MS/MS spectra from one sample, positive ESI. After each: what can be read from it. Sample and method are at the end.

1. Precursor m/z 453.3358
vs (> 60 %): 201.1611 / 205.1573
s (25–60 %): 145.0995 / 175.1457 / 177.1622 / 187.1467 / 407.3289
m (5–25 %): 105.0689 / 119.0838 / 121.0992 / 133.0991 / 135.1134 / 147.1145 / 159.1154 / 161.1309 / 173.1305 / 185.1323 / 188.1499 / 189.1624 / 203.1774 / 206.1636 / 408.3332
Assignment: Ion formula C30H45O3+; adduct and structure open. tR 6.3 min.
Peak assignments: 105.0689: C8H9+; 119.0838: C9H11+; 121.0992: C9H13+; 133.0991: C10H13+; 135.1134: C10H15+; 145.0995: C11H13+; 147.1145: C11H15+; 159.1154: C12H15+; 161.1309: C12H17+; 173.1305: C13H17+; 175.1457: C13H19+; 177.1622: C13H21+; 185.1323: C14H17+; 187.1467: C14H19+; 189.1624: C14H21+; 201.1611: C15H21+; 203.1774: C15H23+; 205.1573: C14H21O+; 407.3289: C29H43O+ (CH2O2 lost)

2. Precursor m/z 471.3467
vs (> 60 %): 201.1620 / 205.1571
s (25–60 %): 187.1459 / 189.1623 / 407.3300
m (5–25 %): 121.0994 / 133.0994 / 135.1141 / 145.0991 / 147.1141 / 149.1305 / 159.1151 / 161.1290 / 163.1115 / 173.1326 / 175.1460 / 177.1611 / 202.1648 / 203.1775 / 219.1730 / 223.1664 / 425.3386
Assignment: Ion formula C30H47O4+; adduct and structure open. tR 6.3 min.
Structure candidates, most likely first: euscaphic acid, CC1CCC2(C(=O)O)CCC3(C)C(=CCC4C5(C)CC(O)C(O)C(C)(C)C5CCC43C)C2C1(C)O as [M+H-H2O]+, p=0.30; Goreishic acid I, CC1=C2C3=CCC4C5(C)CC(O)C(O)C(C)(C)C5CCC4(C)C3(C)CCC2(C(=O)O)CCC1C as [M+H]+, p=0.04; 3-Oxopomolic acid, CC1CCC2(C(=O)O)CCC3(C)C(=CCC4C5(C)CCC(=O)C(C)(C)C5CCC43C)C2C1(C)O as [M+H]+, p=0.03; something else, p=0.63
Peak assignments: 121.0994: C9H13+; 133.0994: C10H13+; 135.1141: C10H15+; 145.0991: C11H13+; 147.1141: C11H15+; 149.1305: C11H17+; 159.1151: C12H15+; 161.1290: C12H17+; 163.1115: C11H15O+; 173.1326: C13H17+; 175.1460: C13H19+; 177.1611: C13H21+; 187.1459: C14H19+; 189.1623: C14H21+; 201.1620: C15H21+; 203.1775: C15H23+; 205.1571: C14H21O+; 219.1730: C15H23O+; 223.1664: C14H23O2+; 407.3300: C29H43O+ (CH2O2 + H2O lost); 425.3386: C29H45O2+ (CH2O2 lost)

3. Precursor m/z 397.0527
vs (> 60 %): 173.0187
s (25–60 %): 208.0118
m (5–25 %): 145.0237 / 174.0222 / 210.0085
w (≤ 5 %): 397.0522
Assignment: Level 2: Fluopyram | C16H11ClF6N2O | [M+H]+ | O=C(NCCc1ncc(C(F)(F)F)cc1Cl)c1ccccc1C(F)(F)F. tR 6.4 min.
Peak assignments: 145.0237: C7H4F3+ (piece *c1ccccc1C(F)(F)F); 208.0118: C8H6ClF3N+ (piece *CCc1ncc(C(F)(F)F)cc1Cl); 397.0522: C16H12ClF6N2O+ (precursor)

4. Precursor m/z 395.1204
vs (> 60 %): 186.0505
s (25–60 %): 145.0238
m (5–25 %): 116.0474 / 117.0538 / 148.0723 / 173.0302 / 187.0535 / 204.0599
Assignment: [M+H]+ of Trifloxystrobin CGA 321113 (C19H17F3N2O4); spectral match. CON=C(C(=O)O)c1ccccc1CON=C(C)c1cccc(C(F)(F)F)c1. tR 6.7 min.
Peak assignments: 117.0538: C5H9O3+; 148.0723: C9H10NO+; 173.0302: C7H4F3N2+; 186.0505: C9H7F3N+ (piece *N=C(C)c1cccc(C(F)(F)F)c1)

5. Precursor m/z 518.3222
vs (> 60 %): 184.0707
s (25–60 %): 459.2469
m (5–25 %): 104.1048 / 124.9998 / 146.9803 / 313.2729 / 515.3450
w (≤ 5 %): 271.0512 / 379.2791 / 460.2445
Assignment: Ion formula C24H50NNaO7P+; adduct and structure open. Class: Glycerophospholipids. tR 7.1 min.
Peak assignments: 104.1048: C5H14NO+; 146.9803: C2H5NaO4P+; 459.2469: C21H41NaO7P+ (C3H9N lost)

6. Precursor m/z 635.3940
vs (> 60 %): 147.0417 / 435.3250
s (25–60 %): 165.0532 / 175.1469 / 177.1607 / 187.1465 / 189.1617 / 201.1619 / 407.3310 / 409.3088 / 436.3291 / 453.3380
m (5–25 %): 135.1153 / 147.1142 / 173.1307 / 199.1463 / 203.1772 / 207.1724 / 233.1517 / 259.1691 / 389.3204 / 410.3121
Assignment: Ion C39H55O7+, likely [M+H]+ of C39H54O7; structure open. tR 7.3 min.
Peak assignments: 135.1153: C10H15+; 147.0417: C9H7O2+; 147.1142: C11H15+; 165.0532: C9H9O3+; 173.1307: C13H17+; 175.1469: C13H19+; 177.1607: C13H21+; 187.1465: C14H19+; 189.1617: C14H21+; 199.1463: C15H19+; 201.1619: C15H21+; 203.1772: C15H23+; 207.1724: C14H23O+; 233.1517: C15H21O2+; 259.1691: C17H23O2+

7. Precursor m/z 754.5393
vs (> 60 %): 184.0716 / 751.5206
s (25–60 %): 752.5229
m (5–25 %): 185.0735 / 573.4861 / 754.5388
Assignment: PC 34:4, C42H76NO8P, [M+H]+; phosphatidylcholine by its class-specific fragments. tR 8.0 min.
Peak assignments: 573.4861: C37H65O4+

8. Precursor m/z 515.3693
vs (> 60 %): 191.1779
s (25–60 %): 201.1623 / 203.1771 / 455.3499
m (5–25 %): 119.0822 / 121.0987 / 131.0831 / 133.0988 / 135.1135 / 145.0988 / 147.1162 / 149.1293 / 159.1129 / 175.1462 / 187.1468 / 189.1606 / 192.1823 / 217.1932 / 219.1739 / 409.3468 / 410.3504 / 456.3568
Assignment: Ion C32H51O5+, likely [M+H]+ of C32H50O5; structure open. tR 8.2 min.
Peak assignments: 121.0987: C9H13+; 131.0831: C10H11+; 133.0988: C10H13+; 135.1135: C10H15+; 145.0988: C11H13+; 147.1162: C11H15+; 149.1293: C11H17+; 175.1462: C13H19+; 187.1468: C14H19+; 189.1606: C14H21+; 191.1779: C14H23+; 201.1623: C15H21+; 203.1771: C15H23+; 217.1932: C16H25+; 219.1739: C15H23O+; 455.3499: C30H47O3+ (C2H4O2 lost)

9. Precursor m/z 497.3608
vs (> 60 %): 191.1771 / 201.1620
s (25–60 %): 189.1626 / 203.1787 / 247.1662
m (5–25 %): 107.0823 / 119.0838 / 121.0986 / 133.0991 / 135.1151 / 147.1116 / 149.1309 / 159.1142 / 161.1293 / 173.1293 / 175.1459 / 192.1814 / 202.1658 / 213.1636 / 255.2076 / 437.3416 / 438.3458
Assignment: Ion formula C32H49O4+; adduct and structure open. tR 8.2 min.
Peak assignments: 119.0838: C9H11+; 121.0986: C9H13+; 133.0991: C10H13+; 135.1151: C10H15+; 149.1309: C11H17+; 159.1142: C12H15+; 161.1293: C12H17+; 173.1293: C13H17+; 175.1459: C13H19+; 189.1626: C14H21+; 191.1771: C14H23+; 201.1620: C15H21+; 203.1787: C15H23+; 213.1636: C16H21+; 247.1662: C16H23O2+; 255.2076: C19H27+; 437.3416: C30H45O2+ (C2H4O2 lost)

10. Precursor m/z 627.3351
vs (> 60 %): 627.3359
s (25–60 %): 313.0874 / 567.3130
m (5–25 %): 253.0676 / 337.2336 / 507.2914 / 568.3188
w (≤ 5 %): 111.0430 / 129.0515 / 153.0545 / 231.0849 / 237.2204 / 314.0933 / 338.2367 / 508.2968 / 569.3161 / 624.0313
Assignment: PEFA - D-mannitol-2,3,6-triacetate-3-(acetyloxy)-hexadecanoate, C30H52O12, [M+Na]+, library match (level 2). SMILES CCCCCCCCCCCCCC(CC(=O)OCC(OC(C)=O)C(OC(C)=O)C(O)C(O)COC(C)=O)OC(C)=O Chain, branch and double-bond positions are not determined. tR 8.5 min.
Peak assignments: 111.0430: C6H7O2+; 153.0545: C8H9O3+; 231.0849: C10H15O6+; 237.2204: C16H29O+

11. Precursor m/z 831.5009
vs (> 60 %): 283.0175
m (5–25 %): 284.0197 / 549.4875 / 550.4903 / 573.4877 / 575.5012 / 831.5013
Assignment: Ion C41H77NaO13P+, likely [M+Na]+ of C41H77O13P; structure open. tR 8.9 min.
Peak assignments: 549.4875: C35H65O4+

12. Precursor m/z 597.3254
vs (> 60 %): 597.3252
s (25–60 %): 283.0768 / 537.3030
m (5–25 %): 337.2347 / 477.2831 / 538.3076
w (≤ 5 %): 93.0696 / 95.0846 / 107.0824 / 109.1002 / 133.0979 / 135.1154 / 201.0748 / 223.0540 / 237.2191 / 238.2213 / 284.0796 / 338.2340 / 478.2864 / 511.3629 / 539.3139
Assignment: Level 3: related to the [M+Na]+ ion of PEFA - D-mannitol-2,3,6-triacetate-3-(acetyloxy)-hexadecanoate, CCCCCCCCCCCCCC(CC(=O)OCC(OC(C)=O)C(OC(C)=O)C(O)C(O)COC(C)=O)OC(C)=O, with -CH2O (-30.0106 Da). Likely C29H50O11, observed as [M+Na]+. Treat the relationship as a lead only. tR 8.9 min.
Peak assignments: 201.0748: C9H13O5+; 237.2191: C16H29O+; 477.2831: C27H41O7+

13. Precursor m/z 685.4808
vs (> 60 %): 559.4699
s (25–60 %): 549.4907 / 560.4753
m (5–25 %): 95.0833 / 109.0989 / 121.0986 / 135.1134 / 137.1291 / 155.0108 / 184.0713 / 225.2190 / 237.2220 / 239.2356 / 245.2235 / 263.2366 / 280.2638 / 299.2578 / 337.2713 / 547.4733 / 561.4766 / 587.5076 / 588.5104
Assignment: Ion C38H70O8P+, likely [M+H]+ of C38H69O8P; structure open. tR 9.1 min.
Structure candidates for C38H69O8P [M+H]+, most likely first: CCC=CCC=CCC=CCCCCCCCC(=O)OC(COC(=O)CCCCCCCCCCCCCC)COP(=O)(O)OCC, p=0.52; something else, p=0.48
Peak assignments: 95.0833: C7H11+; 109.0989: C8H13+; 121.0986: C9H13+; 137.1291: C10H17+; 225.2190: C15H29O+; 239.2356: C16H31O+; 245.2235: C18H29+; 263.2366: C18H31O+; 299.2578: C18H35O3+; 337.2713: C21H37O3+; 559.4699: C36H63O4+

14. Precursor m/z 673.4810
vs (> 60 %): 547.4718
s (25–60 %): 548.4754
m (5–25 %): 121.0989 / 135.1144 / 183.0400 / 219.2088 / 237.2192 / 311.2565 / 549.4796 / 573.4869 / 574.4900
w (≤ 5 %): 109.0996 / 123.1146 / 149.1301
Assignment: CCCCCCC=CCCCCCCCC(=O)OCC(COP(=O)(O)OCC)OC(=O)CCCCCCCC=CCCCCCC or a close isomer (C37H69O8P, [M+H]+). tR 9.2 min.
Structure candidates for C37H69O8P [M+H]+, most likely first: CCCCCCC=CCCCCCCCC(=O)OCC(COP(=O)(O)OCC)OC(=O)CCCCCCCC=CCCCCCC, p=0.27; CCCCCC=CCCCCCCCC(=O)OCC(COP(=O)(O)OCC)OC(=O)CCCCCCCC=CCCCCCCC, p=0.06; CCCCCC=CCC=CCCCCCCCC(=O)OC(COC(=O)CCCCCCCCCCCCC)COP(=O)(O)OCC, p=0.05; CCCC=CCCCCCCCC(=O)OCC(COP(=O)(O)OCC)OC(=O)CCCCCCCC=CCCCCCCCCC, p=0.04; something else, p=0.58
Peak assignments: 109.0996: C8H13+; 121.0989: C9H13+; 123.1146: C9H15+; 135.1144: C10H15+; 149.1301: C11H17+; 219.2088: C16H27+; 237.2192: C16H29O+; 311.2565: C19H35O3+; 547.4718: C35H63O4+; 573.4869: C37H65O4+ (H5O4P lost)

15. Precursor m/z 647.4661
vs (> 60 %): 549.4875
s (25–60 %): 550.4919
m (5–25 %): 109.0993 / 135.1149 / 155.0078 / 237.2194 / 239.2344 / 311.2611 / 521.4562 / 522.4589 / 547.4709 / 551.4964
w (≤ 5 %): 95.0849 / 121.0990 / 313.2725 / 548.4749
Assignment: Ion C35H68O8P+, likely [M+H]+ of C35H67O8P; structure open. tR 9.3 min.
Peak assignments: 95.0849: C7H11+; 109.0993: C8H13+; 121.0990: C9H13+; 135.1149: C10H15+; 155.0078: C3H8O5P+; 237.2194: C16H29O+; 239.2344: C16H31O+; 313.2725: C19H37O3+; 521.4562: C33H61O4+; 547.4709: C35H63O4+ (H5O4P lost); 549.4875: C35H65O4+ (H3PO4 lost)

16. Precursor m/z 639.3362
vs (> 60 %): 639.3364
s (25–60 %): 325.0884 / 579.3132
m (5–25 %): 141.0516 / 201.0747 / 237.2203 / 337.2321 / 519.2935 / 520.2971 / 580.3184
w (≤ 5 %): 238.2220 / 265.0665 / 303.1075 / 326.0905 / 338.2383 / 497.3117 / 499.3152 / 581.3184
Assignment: Level 3: related to the [M+Na]+ ion of PEFA - D-mannitol-2,3,6-triacetate-3-(acetyloxy)-hexadecanoate, CCCCCCCCCCCCCC(CC(=O)OCC(OC(C)=O)C(OC(C)=O)C(O)C(O)COC(C)=O)OC(C)=O, with +C (+12.0000 Da). That gives C31H52O12 ([M+Na]+). The link is tentative. tR 9.3 min.
Peak assignments: 201.0747: C9H13O5+; 237.2203: C16H29O+; 519.2935: C29H43O8+

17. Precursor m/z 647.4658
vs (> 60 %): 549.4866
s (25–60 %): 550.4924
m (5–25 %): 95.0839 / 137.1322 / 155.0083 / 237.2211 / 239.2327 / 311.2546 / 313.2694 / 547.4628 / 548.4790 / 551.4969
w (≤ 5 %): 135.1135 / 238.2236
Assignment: Ion C35H68O8P+, likely [M+H]+ of C35H67O8P; structure open. tR 9.9 min.
Peak assignments: 95.0839: C7H11+; 135.1135: C10H15+; 137.1322: C10H17+; 155.0083: C3H8O5P+; 237.2211: C16H29O+; 239.2327: C16H31O+; 311.2546: C19H35O3+; 313.2694: C19H37O3+; 547.4628: C35H63O4+; 549.4866: C35H65O4+ (H3PO4 lost)

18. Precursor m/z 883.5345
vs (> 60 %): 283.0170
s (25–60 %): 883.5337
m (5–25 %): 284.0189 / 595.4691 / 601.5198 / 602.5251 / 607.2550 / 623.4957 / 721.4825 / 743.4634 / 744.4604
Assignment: Ion C45H81NaO13P+, likely [M+Na]+ of C45H81O13P; structure open. Class: Glycerophospholipids. tR 10.0 min.

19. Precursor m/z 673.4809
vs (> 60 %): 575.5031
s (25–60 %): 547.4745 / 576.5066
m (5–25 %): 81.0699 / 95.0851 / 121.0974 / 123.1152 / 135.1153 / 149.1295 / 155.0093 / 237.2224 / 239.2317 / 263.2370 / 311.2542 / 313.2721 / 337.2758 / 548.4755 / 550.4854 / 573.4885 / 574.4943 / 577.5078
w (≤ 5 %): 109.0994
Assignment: Ion C37H70O8P+, likely [M+H]+ of C37H69O8P; structure open. Class: Glycerophospholipids. tR 10.2 min.
Peak assignments: 81.0699: C6H9+; 95.0851: C7H11+; 109.0994: C8H13+; 123.1152: C9H15+; 135.1153: C10H15+; 149.1295: C11H17+; 239.2317: C16H31O+; 263.2370: C18H31O+; 311.2542: C19H35O3+; 313.2721: C19H37O3+; 573.4885: C34H70O4P+ (C3O4 lost); 575.5031: C37H67O4+ (H3PO4 lost)

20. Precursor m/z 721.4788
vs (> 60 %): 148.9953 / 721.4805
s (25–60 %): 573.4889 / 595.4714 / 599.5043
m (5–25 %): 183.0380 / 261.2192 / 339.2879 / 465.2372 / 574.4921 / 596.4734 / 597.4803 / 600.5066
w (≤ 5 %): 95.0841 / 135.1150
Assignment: Unassigned. tR 10.9 min.

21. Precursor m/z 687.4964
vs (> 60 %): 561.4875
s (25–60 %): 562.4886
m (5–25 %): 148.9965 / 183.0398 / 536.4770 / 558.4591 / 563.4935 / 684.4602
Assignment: Ion C38H72O8P+, likely [M+H]+ of C38H71O8P; structure open. tR 11.0 min.
Structure candidates for C38H71O8P [M+H]+, most likely first: CCCCCC=CCC=CCCCCCCCC(=O)OC(COC(=O)CCCCCCCCCCCCCC)COP(=O)(O)OCC, p=0.30; CCCC=CCCCCCCCC(=O)OCC(COP(=O)(O)OCC)OC(=O)CCCCCCCCCC=CCCCCCCCC, p=0.03; something else, p=0.67
Peak assignments: 148.9965: C4H6O4P+; 183.0398: C5H12O5P+

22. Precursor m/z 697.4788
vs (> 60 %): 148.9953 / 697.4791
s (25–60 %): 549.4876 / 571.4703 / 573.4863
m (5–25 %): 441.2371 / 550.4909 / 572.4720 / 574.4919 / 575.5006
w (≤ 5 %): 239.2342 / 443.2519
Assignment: CCCCCCC=CCCCCCCCC(=O)OC(COC(=O)CCCCCCCCCCCCCCC)COP(=O)(O)OCC or a close isomer (C37H71O8P, [M+Na]+). tR 11.1 min.
Structure candidates for C37H71O8P [M+Na]+, most likely first: CCCCCCC=CCCCCCCCC(=O)OC(COC(=O)CCCCCCCCCCCCCCC)COP(=O)(O)OCC, p=0.24; CCCCCCCCC=CCCCCCCCC(=O)OC(COC(=O)CCCCCCCCCCCCC)COP(=O)(O)OCC, p=0.06; CCCCC=CCCCCCCCC(=O)OC(COC(=O)CCCCCCCCCCCCCCCCC)COP(=O)(O)OCC, p=0.05; CCCCCC=CCCCCCCCC(=O)OC(COC(=O)CCCCCCCCCCCCCCCC)COP(=O)(O)OCC, p=0.03; something else, p=0.62
Peak assignments: 148.9953: C2H7NaO4P+; 239.2342: C16H31O+; 549.4876: C35H65O4+; 575.5006: C35H68NaO4+

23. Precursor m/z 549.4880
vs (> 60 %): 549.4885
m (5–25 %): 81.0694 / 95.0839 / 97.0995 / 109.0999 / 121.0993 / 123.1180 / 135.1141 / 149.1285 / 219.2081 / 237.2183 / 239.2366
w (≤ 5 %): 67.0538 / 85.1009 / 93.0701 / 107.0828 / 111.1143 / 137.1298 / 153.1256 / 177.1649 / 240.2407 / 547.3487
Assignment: Ion formula C35H65O4+; adduct and structure open. Class: Glycerolipids. tR 11.2 min.
Peak assignments: 67.0538: C5H7+; 81.0694: C6H9+; 85.1009: C6H13+; 93.0701: C7H9+; 95.0839: C7H11+; 97.0995: C7H13+; 107.0828: C8H11+; 109.0999: C8H13+; 111.1143: C8H15+; 121.0993: C9H13+; 135.1141: C10H15+; 137.1298: C10H17+; 153.1256: C10H17O+; 219.2081: C16H27+; 237.2183: C16H29O+; 239.2366: C16H31O+

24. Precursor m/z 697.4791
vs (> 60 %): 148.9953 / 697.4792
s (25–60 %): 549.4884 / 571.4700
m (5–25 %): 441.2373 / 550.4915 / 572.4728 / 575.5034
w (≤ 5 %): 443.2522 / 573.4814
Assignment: Not annotated. tR 11.2 min.

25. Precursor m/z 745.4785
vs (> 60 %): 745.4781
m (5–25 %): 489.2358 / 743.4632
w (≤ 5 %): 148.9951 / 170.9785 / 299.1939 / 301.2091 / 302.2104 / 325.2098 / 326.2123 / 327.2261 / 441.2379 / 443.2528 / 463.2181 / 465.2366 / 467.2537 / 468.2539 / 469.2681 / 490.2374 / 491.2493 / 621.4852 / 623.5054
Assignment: Unassigned. tR 12.2 min.

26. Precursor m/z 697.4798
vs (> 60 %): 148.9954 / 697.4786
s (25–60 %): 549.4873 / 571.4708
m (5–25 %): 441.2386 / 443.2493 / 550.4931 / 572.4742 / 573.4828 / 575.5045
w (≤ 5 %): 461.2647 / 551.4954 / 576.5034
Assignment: CCCCCCC=CCCCCCCCC(=O)OC(COC(=O)CCCCCCCCCCCCCCC)COP(=O)(O)OCC or a close isomer (C37H71O8P, [M+Na]+). tR 12.3 min.
Structure candidates for C37H71O8P [M+Na]+, most likely first: CCCCCCC=CCCCCCCCC(=O)OC(COC(=O)CCCCCCCCCCCCCCC)COP(=O)(O)OCC, p=0.41; CCCCCCCCC=CCCCCCCCC(=O)OC(COC(=O)CCCCCCCCCCCCC)COP(=O)(O)OCC, p=0.06; CCCCC=CCCCCCCCC(=O)OC(COC(=O)CCCCCCCCCCCCCCCCC)COP(=O)(O)OCC, p=0.05; CCCCCC=CCCCCCCCC(=O)OC(COC(=O)CCCCCCCCCCCCCCCC)COP(=O)(O)OCC, p=0.03; something else, p=0.45
Peak assignments: 148.9954: C2H7NaO4P+; 461.2647: C23H42O7P+; 549.4873: C35H65O4+; 573.4828: C35H66NaO4+

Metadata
Source given for the study: food metagenome
Instrument: maXis
Material: food and beverage
Method: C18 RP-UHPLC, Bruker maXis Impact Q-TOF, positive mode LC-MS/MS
Extract: ethanol
Title: Global Foodomics dataset 3500
MassIVE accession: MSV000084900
